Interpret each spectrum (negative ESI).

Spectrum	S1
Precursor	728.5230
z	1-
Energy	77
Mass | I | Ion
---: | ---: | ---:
267.233 | 10000 | C17H31O2-
281.249 | 4287 | C18H33O2-
78.959 | 1847 | O3P-
253.217 | 746 | C16H29O2-
267.196 | 444 | C16H27O3-
140.012 | 443 | C2H7NO4P-
267.288 | 341 | 
295.262 | 324 | 
478.298 | 310 | 
Result: Fragments are those of a phosphatidylethanolamine. Mass fits PE 17:1_18:1, C40H76NO8P, as [M-H]-. Double-bond positions are not determined. RT 1.1 min.

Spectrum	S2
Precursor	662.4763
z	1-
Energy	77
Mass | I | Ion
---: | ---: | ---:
227.202 | 10000 | C14H27O2-
255.233 | 4016 | C16H31O2-
78.959 | 1576 | O3P-
140.012 | 492 | C2H7NO4P-
196.038 | 388 | 
Result: Head-group and chain ions give phosphatidylethanolamine: PE 14:0_16:0, C35H70NO8P, [M-H]-. The spectrum gives chain length, not branching or attachment site. RT 1.1 min.

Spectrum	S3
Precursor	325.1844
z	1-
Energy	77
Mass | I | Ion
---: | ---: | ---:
325.185 | 10000 | C18H29O3S- (precursor)
79.957 | 2766 | 
183.012 | 2421 | C8H7O3S-
119.050 | 799 | C8H7O-
52.967 | 499 | 
173.215 | 417 | 
166.143 | 374 | 
Result: C18H29O3S-; most likely C18H30O3S as [M-H]-. No structure assigned. Likely class: Benzene and substituted derivatives. Estimated probability 0.96. RT 1.1 min.
Ranked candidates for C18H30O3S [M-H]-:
  4-dodecan-3-ylbenzenesulfonic acid, CCCCCCCCCC(CC)c1ccc(S(=O)(=O)O)cc1, p=0.14
  2-dodecan-3-ylbenzenesulfonic acid, CCCCCCCCCC(CC)c1ccccc1S(=O)(=O)O, p=0.05
  4-dodecan-2-ylbenzenesulfonic acid, CCCCCCCCCCC(C)c1ccc(S(=O)(=O)O)cc1, p=0.05
  none of these, p=0.76

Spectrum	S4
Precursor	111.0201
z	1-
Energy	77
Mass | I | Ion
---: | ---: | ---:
41.999 | 10000 | CNO-
111.020 | 5898 | C4H3N2O2- (precursor)
Result: Ion formula C4H3N2O2-; adduct and structure open. Estimated probability 1.00. RT 1.2 min.

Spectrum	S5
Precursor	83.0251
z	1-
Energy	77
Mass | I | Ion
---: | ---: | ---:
83.025 | 10000 | C3H3N2O- (precursor)
41.015 | 4250 | 
40.007 | 1017 | 
41.999 | 873 | CNO-
68.001 | 592 | C2N2O-•
Result: C3H3N2O-; most likely C3H4N2O as [M-H]-. No structure assigned. Estimated probability 0.98. RT 1.2 min.
Ranked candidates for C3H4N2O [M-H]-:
  N-cyanoacetamide, CC(=O)NC#N, p=0.43
  none of these, p=0.57

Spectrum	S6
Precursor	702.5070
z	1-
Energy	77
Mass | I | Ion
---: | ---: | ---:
267.233 | 10000 | C17H31O2-
255.233 | 3479 | C16H31O2-
78.959 | 1573 | O3P-
140.012 | 503 | C2H7NO4P-
253.217 | 445 | C16H29O2-
196.038 | 363 | 
Result: [M-H]- of PE 16:0_17:1, C38H74NO8P (rule-based lipid annotation). Double-bond positions are not determined. RT 1.2 min.

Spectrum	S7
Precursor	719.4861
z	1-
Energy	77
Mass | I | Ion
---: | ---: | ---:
253.217 | 10000 | C16H29O2-
255.233 | 3914 | C16H31O2-
78.959 | 2312 | O3P-
152.996 | 1044 | C3H6O5P-
281.249 | 641 | C18H33O2-
171.007 | 435 | C3H8O6P-
719.483 | 434 | C38H72O10P- (precursor)
Result: Level 3: PG 16:0_16:1 | C38H73O10P | [M-H]-. RT 1.2 min.

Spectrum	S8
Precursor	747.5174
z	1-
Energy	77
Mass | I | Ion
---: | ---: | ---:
281.249 | 10000 | C18H33O2-
255.233 | 3816 | C16H31O2-
78.959 | 2542 | O3P-
152.996 | 1058 | C3H6O5P-
253.217 | 548 | C16H29O2-
747.523 | 411 | C40H76O10P- (precursor)
171.007 | 359 | 
Result: Head-group and chain ions give phosphatidylglycerol (or its isomer BMP): PG 16:0_18:1, C40H77O10P, [M-H]-. RT 1.2 min.

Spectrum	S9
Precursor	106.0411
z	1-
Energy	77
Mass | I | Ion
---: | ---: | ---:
106.041 | 10000 | C5H4N3- (precursor)
41.015 | 5684 | 
65.015 | 1216 | C3HN2-
64.019 | 795 | C4H2N-
90.062 | 307 | 
42.015 | 287 | 
Result: C5H4N3-; most likely C5H5N3 as [M-H]-. No structure assigned. Estimated probability 0.90. RT 1.2 min.
Ranked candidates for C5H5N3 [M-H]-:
  5-ethynyl-1H-imidazol-2-amine, C#Cc1cnc(N)[nH]1, p=0.11
  CC(CC#N)=NC#N (in silico), p=0.04
  none of these, p=0.85

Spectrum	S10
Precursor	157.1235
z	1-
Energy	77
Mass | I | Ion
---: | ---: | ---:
157.124 | 10000 | C9H17O2- (precursor)
59.014 | 708 | C2H3O2-
130.041 | 145 | 
113.097 | 87 | C7H13O-
112.923 | 79 | 
Result: C9H17O2-; most likely C9H18O2 as [M-H]-. No structure assigned. Estimated probability 0.98. RT 1.2 min.
Ranked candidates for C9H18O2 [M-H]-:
  3,5,5-trimethyl-hexanoic acid, CC(CC(=O)O)CC(C)(C)C, p=0.33
  Heptyl acetate, CCCCCCCOC(C)=O, p=0.03
  none of these, p=0.64

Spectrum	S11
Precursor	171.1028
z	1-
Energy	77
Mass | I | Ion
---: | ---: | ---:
171.103 | 10000 | C9H15O3- (precursor)
153.092 | 3589 | C9H13O2-
127.113 | 3331 | C8H15O-
136.862 | 3011 | 
99.082 | 2978 | C6H11O-
45.934 | 2586 | 
41.983 | 2433 | 
Result: Ion formula C9H15O3-; adduct and structure open. Estimated probability 0.99. RT 1.2 min.

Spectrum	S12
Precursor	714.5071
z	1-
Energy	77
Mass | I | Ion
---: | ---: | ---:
253.217 | 10000 | C16H29O2-
281.249 | 5010 | C18H33O2-
78.959 | 1407 | O3P-
140.012 | 528 | C2H7NO4P-
196.038 | 369 | 
267.233 | 347 | 
Result: Level 3: PE 16:1_18:1 | C39H74NO8P | [M-H]-. RT 1.2 min.

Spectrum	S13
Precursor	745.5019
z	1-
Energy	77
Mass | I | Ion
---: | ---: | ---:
253.217 | 10000 | C16H29O2-
281.249 | 5732 | C18H33O2-
78.959 | 2842 | O3P-
152.996 | 1168 | C3H6O5P-
279.234 | 599 | 
282.250 | 541 | 
255.232 | 451 | 
745.496 | 343 | C40H74O10P- (precursor)
171.007 | 328 | 
Result: Fragments are those of a phosphatidylglycerol (or its isomer BMP). Mass fits PG 16:1_18:1, C40H75O10P, as [M-H]-. Double-bond positions are not determined. RT 1.2 min.

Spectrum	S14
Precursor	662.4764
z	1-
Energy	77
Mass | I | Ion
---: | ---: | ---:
227.202 | 10000 | C14H27O2-
255.233 | 4099 | C16H31O2-
78.959 | 1571 | O3P-
140.012 | 579 | C2H7NO4P-
Result: phosphatidylethanolamine; PE 14:0_16:0; C35H70NO8P; [M-H]-. RT 1.2 min.

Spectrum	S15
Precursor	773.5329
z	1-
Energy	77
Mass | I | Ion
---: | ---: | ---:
281.249 | 10000 | C18H33O2-
152.996 | 778 | C3H6O5P-
773.534 | 318 | C42H78O10P- (precursor)
Result: [M-H]- of PG 18:1_18:1, C42H79O10P (rule-based lipid annotation). RT 1.2 min.

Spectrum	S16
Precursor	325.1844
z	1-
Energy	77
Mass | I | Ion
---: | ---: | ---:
325.185 | 10000 | C18H29O3S- (precursor)
183.012 | 2472 | C8H7O3S-
79.957 | 2366 | 
119.050 | 1110 | C8H7O-
184.021 | 423 | C8H8O3S-•
296.881 | 179 | 
73.958 | 158 | 
Result: C18H29O3S-; most likely C18H30O3S as [M-H]-. No structure assigned. Likely class: Benzene and substituted derivatives. Estimated probability 0.99. RT 1.2 min.
Ranked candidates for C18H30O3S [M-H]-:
  4-dodecan-3-ylbenzenesulfonic acid, CCCCCCCCCC(CC)c1ccc(S(=O)(=O)O)cc1, p=0.14
  2-dodecan-3-ylbenzenesulfonic acid, CCCCCCCCCC(CC)c1ccccc1S(=O)(=O)O, p=0.05
  4-dodecan-2-ylbenzenesulfonic acid, CCCCCCCCCCC(C)c1ccc(S(=O)(=O)O)cc1, p=0.05
  none of these, p=0.76

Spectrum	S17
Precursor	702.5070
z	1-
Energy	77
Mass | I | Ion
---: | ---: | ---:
267.233 | 10000 | C17H31O2-
255.233 | 3638 | C16H31O2-
78.959 | 1672 | O3P-
140.012 | 506 | C2H7NO4P-
253.216 | 449 | C16H29O2-
196.038 | 316 | 
Result: Level 3: PE 16:0_17:1 | C38H74NO8P | [M-H]-. Double-bond positions are not determined. RT 1.2 min.

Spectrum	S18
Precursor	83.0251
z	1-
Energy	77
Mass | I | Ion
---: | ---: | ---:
83.025 | 10000 | C3H3N2O- (precursor)
41.015 | 3970 | 
41.999 | 595 | CNO-
68.002 | 562 | C2N2O-•
40.007 | 517 | 
57.033 | 355 | 
43.986 | 351 | 
Result: C3H3N2O-; most likely C3H4N2O as [M-H]-. No structure assigned. Estimated probability 0.97. RT 1.2 min.
Ranked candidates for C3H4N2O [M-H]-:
  N-cyanoacetamide, CC(=O)NC#N, p=0.43
  none of these, p=0.57

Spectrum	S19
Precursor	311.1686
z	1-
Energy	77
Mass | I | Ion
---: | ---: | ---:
311.169 | 10000 | C17H27O3S- (precursor)
79.957 | 3037 | 
183.012 | 2581 | C8H7O3S-
119.051 | 745 | C8H7O-
184.020 | 279 | 
93.035 | 202 | C6H5O-
199.143 | 151 | 
223.207 | 147 | C15H27O-
Result: C17H27O3S-; most likely C17H28O3S as [M-H]-. No structure assigned. Likely class: Benzene and substituted derivatives. Estimated probability 0.99. RT 1.2 min.
Ranked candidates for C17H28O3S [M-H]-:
  4-undecan-3-ylbenzenesulfonic acid, CCCCCCCCC(CC)c1ccc(S(=O)(=O)O)cc1, p=0.14
  4-undecan-2-ylbenzenesulfonic acid, CCCCCCCCCC(C)c1ccc(S(=O)(=O)O)cc1, p=0.08
  none of these, p=0.78

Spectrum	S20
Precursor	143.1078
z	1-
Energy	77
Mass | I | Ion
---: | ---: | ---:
143.108 | 10000 | C8H15O2- (precursor)
76.053 | 558 | 
44.998 | 538 | CHO2-
42.047 | 471 | 
Result: Ion formula C8H15O2-; adduct and structure open. Estimated probability 1.00. RT 1.2 min.
Ranked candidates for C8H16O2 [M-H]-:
  Valproic acid, CCCC(CCC)C(=O)O, p=0.30
  octanoate, CCCCCCCC(=O)O, p=0.17
  6-Methylheptanoic acid, CC(C)CCCCC(=O)O, p=0.06
  none of these, p=0.47

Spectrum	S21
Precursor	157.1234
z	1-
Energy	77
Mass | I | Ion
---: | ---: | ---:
157.124 | 10000 | C9H17O2- (precursor)
59.014 | 174 | C2H3O2-
130.041 | 64 | 
Result: C9H17O2-; most likely C9H18O2 as [M-H]-. No structure assigned. Estimated probability 0.98. RT 1.2 min.
Ranked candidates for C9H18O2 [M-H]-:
  3,5,5-trimethyl-hexanoic acid, CC(CC(=O)O)CC(C)(C)C, p=0.10
  none of these, p=0.90

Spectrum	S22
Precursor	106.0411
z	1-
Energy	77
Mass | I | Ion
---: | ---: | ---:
106.041 | 10000 | C5H4N3- (precursor)
41.015 | 6870 | 
65.015 | 1368 | C3HN2-
64.019 | 1129 | C4H2N-
Result: C5H4N3-; most likely C5H5N3 as [M-H]-. No structure assigned. Estimated probability 0.90. RT 1.2 min.
Ranked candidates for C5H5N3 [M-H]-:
  5-ethynyl-1H-imidazol-2-amine, C#Cc1cnc(N)[nH]1, p=0.11
  CC(CC#N)=NC#N (in silico), p=0.04
  none of these, p=0.85

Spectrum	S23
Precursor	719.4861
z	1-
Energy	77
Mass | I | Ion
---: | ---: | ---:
253.217 | 10000 | C16H29O2-
255.233 | 3530 | C16H31O2-
78.959 | 2637 | O3P-
152.996 | 1098 | C3H6O5P-
281.249 | 611 | C18H33O2-
719.490 | 390 | C38H72O10P- (precursor)
171.007 | 328 | 
Result: PG 16:0_16:1, C38H73O10P, [M-H]-; phosphatidylglycerol (or its isomer BMP) by its class-specific fragments. RT 1.2 min.

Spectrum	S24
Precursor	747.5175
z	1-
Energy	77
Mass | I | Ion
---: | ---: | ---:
281.249 | 10000 | C18H33O2-
255.233 | 3962 | C16H31O2-
78.959 | 2698 | O3P-
152.996 | 1192 | C3H6O5P-
253.218 | 544 | C16H29O2-
747.518 | 451 | C40H76O10P- (precursor)
171.007 | 346 | 
Result: phosphatidylglycerol (or its isomer BMP); PG 16:0_18:1; C40H77O10P; [M-H]-. Chain lengths come from the fragments; sn-positions and double-bond positions are open. RT 1.2 min.

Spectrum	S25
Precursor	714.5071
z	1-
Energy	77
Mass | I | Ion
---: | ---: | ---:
253.217 | 10000 | C16H29O2-
281.248 | 5151 | C18H33O2-
78.959 | 1865 | O3P-
140.012 | 650 | C2H7NO4P-
267.233 | 396 | 
196.038 | 357 | 
279.233 | 342 | 
Result: Lipid: PE 16:1_18:1 (C39H74NO8P, [M-H]-). Chain lengths come from the fragments; sn-positions and double-bond positions are open. RT 1.2 min.

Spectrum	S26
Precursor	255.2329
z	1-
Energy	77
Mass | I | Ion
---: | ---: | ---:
255.233 | 10000 | C16H31O2- (precursor)
157.123 | 380 | C9H17O2-
59.014 | 97 | C2H3O2-
154.947 | 95 | 
232.983 | 93 | 
Result: Ion formula C16H31O2-; adduct and structure open. May be an in-source fragment. Estimated probability 0.97. RT 1.2 min.

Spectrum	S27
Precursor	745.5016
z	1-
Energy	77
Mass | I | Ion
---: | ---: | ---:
253.217 | 10000 | C16H29O2-
281.249 | 6035 | C18H33O2-
78.959 | 2864 | O3P-
152.996 | 1263 | C3H6O5P-
279.233 | 522 | C18H31O2-
282.252 | 521 | 
745.501 | 474 | C40H74O10P- (precursor)
171.006 | 443 | C3H8O6P-
267.232 | 312 | 
255.233 | 308 | 
Result: Lipid: PG 16:1_18:1 (C40H75O10P, [M-H]-). RT 1.2 min.

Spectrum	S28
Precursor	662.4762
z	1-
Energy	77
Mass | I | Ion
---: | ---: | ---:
227.202 | 10000 | C14H27O2-
255.233 | 4028 | C16H31O2-
78.959 | 1177 | O3P-
140.012 | 440 | C2H7NO4P-
196.038 | 300 | 
Result: phosphatidylethanolamine; PE 14:0_16:0; C35H70NO8P; [M-H]-. RT 1.3 min.

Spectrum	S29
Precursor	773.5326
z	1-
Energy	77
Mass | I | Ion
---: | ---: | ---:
281.248 | 10000 | C18H33O2-
152.996 | 820 | C3H6O5P-
773.532 | 317 | C42H78O10P- (precursor)
Result: Head-group and chain ions give phosphatidylglycerol (or its isomer BMP): PG 18:1_18:1, C42H79O10P, [M-H]-. Chain lengths come from the fragments; sn-positions and double-bond positions are open. RT 1.3 min.

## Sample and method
MS platform: Thermo Orbitrap Exploris 240
Preparation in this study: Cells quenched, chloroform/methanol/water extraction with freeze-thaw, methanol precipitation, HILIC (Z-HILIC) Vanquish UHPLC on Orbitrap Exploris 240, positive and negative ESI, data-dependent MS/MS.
Run type: pooled QC
This injection: material: Bacterial cells
Title: Evaluation of in vitro pharmacodynamic drug interactions of ceftazidime-avibactam with tigecycline in ESBL- (extended spectrum beta-lactamase) and carbapenemase producing Escherichia coli
